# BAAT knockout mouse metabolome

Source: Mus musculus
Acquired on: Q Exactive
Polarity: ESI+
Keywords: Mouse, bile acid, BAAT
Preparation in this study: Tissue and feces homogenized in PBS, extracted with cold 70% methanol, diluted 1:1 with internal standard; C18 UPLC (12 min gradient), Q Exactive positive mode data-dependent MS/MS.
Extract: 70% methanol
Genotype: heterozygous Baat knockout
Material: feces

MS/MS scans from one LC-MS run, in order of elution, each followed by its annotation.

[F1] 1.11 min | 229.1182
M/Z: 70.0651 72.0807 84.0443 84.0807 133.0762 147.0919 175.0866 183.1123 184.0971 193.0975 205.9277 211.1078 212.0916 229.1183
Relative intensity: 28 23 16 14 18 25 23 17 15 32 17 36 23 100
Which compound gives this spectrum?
Ion C10H17N2O4+, likely [M+H]+ of C10H16N2O4; structure open. Class: Diazines. (p = 0.94).
Peak formulas, by exact mass: 229.1183 = precursor; 212.0916 = C10H14NO4+ loss of NH3; 211.1078 = C10H15N2O3+ loss of H2O; 193.0975 = C10H13N2O2+ loss of 2 H2O; 184.0971 = C9H14NO3+ loss of CH3NO; 183.1123 = C9H15N2O2+ loss of CH2O2; 175.0866 = C10H11N2O+ loss of 3 H2O; 147.0919 = C9H11N2+ loss of CH6O4; 133.0762 = C8H9N2+ loss of C2H8O4; 84.0807 = C5H10N+ loss of C5H7NO4; 84.0443 = C4H6NO+ loss of C6H11NO3; 72.0807 = C4H10N+ loss of C6H7NO4; 70.0651 = C4H8N+ loss of C6H9NO4

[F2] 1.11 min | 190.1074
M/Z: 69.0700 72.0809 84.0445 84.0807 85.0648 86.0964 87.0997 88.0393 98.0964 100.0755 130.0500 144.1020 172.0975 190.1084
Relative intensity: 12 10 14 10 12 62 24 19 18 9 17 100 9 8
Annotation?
Ion formula C8H16NO4+; adduct and structure open. Class: Carboxylic acids and derivatives. (p = 1.00).
Peak formulas, by exact mass: 190.1084 = precursor; 172.0975 = C8H14NO3+ loss of H2O; 144.1020 = C7H14NO2+ loss of CH2O2; 130.0500 = C5H8NO3+ loss of C3H8O; 100.0755 = C5H10NO+ loss of C3H6O3; 98.0964 = C6H12N+ loss of C2H4O4; 88.0393 = C3H6NO2+ loss of C5H10O2; 86.0964 = C5H12N+ loss of C3H4O4; 85.0648 = C5H9O+ loss of C3H7NO3; 84.0807 = C5H10N+ loss of C3H6O4; 84.0445 = C4H6NO+ loss of C4H10O3; 72.0809 = C4H10N+ loss of C4H6O4; 69.0700 = C5H9+ loss of C3H7NO4

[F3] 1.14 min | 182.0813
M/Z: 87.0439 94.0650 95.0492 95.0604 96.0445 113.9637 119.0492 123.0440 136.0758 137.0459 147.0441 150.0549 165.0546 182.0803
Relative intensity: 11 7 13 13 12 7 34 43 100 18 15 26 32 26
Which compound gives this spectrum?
Ion formula C9H12NO3+; adduct and structure open. Class: Carboxylic acids and derivatives. (p = 1.00).
Peak formulas, by exact mass: 182.0803 = precursor; 165.0546 = C9H9O3+ loss of NH3; 150.0549 = C8H8NO2+ loss of CH4O; 147.0441 = C9H7O2+ loss of H2O + NH3; 136.0758 = C8H10NO+ loss of CH2O2; 123.0440 = C7H7O2+ loss of C2H5NO; 119.0492 = C8H7O+ loss of CH5NO2; 96.0445 = C5H6NO+ loss of C4H6O2; 95.0492 = C6H7O+ loss of C3H5NO2; 94.0650 = C6H8N+ loss of C3H4O3; 87.0439 = C4H7O2+ loss of C5H5NO

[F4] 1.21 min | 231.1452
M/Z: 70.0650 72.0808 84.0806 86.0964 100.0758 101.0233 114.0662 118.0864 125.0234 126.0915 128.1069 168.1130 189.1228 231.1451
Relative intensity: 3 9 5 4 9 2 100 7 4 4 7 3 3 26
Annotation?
Ion C9H19N4O3+, likely [M+H]+ of C9H18N4O3; structure open. Class: Carboxylic acids and derivatives. (p = 0.98).
Peak formulas, by exact mass: 231.1451 = precursor; 128.1069 = C7H14NO+ loss of C2H5N3O2; 118.0864 = C5H12NO2+ loss of C4H7N3O; 114.0662 = C4H8N3O+ loss of C5H11NO2; 100.0758 = C5H10NO+ loss of C4H9N3O2; 84.0806 = C5H10N+ loss of C4H9N3O3; 72.0808 = C4H10N+ loss of C5H9N3O3
Candidates for C9H18N4O3 [M+H]+, with the chance of each: CC(C)C(NC(=O)CN(C)C(=N)N)C(=O)O: 0.30; CC(NC(=N)N)C(=O)NC(C(=O)O)C(C)C (in silico): 0.07; other: 0.63

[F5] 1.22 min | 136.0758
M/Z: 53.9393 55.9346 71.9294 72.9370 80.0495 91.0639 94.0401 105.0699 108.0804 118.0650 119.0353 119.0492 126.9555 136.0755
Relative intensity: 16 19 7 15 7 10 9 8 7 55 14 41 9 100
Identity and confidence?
Ion formula C8H10NO+; adduct and structure open. May be an in-source fragment. (p = 1.00).
Peak formulas, by exact mass: 136.0755 = precursor; 119.0492 = C8H7O+ loss of NH3; 118.0650 = C8H8N+ loss of H2O; 108.0804 = C7H10N+ loss of CO; 80.0495 = C5H6N+ loss of C3H4O
